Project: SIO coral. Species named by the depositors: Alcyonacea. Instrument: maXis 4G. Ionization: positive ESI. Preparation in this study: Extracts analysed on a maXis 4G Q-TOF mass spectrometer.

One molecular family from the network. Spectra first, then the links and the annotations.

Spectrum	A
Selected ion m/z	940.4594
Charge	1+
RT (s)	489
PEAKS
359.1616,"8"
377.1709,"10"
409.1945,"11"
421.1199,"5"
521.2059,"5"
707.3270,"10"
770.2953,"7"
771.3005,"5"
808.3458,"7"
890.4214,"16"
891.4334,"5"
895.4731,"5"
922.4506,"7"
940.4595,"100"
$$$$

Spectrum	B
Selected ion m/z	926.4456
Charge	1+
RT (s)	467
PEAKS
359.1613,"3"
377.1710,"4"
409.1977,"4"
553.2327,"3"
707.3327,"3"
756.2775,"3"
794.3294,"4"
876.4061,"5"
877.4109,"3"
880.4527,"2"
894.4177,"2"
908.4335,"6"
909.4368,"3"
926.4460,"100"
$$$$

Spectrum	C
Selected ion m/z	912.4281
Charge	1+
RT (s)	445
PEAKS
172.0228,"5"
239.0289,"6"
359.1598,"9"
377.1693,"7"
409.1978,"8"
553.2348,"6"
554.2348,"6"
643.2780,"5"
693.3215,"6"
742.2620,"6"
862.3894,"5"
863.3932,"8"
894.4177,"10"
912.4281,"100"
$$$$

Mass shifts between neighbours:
B = C +CH2 (14.0175)
A = B +CH2 (14.0137)

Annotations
B: Putatively Hoiamide A (C44H71N5O10S3, [M+H]+): CCCC(C)C(O)C(C)C1OC(=O)C(C(C)O)NC(=O)C(C(C)C)OC(=O)C(C)C(O)C(C(C)CC)NC(=O)C2(C)CSC(=N2)C2(C)CSC(=N2)c2csc(n2)CC(OC)C1C. Belongs to Organic acids and derivatives > Peptidomimetics.
C: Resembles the [M+H]+ spectrum of Hoiamide A (CCCC(C)C(O)C(C)C1OC(=O)C(C(C)O)NC(=O)C(C(C)C)OC(=O)C(C)C(O)C(C(C)CC)NC(=O)C2(C)CSC(=N2)C2(C)CSC(=N2)c2csc(n2)CC(OC)C1C, m/z 926.4436); the precursor differs by -CH2. Likely C43H69N5O10S3, observed as [M+H]+. The link is tentative.
A: Level 3: C45H73N5O10S3 | [M+H]+ | Hoiamide B or isomer | CCCC(C)C(O)C(C)C1OC(=O)C(C(C)O)NC(=O)C(C(C)CC)OC(=O)C(C)C(O)C(C(C)CC)NC(=O)C2(C)CSC(=N2)C2(C)CSC(=N2)c2csc(n2)CC(OC)C1C. (Organic acids and derivatives / Peptidomimetics)
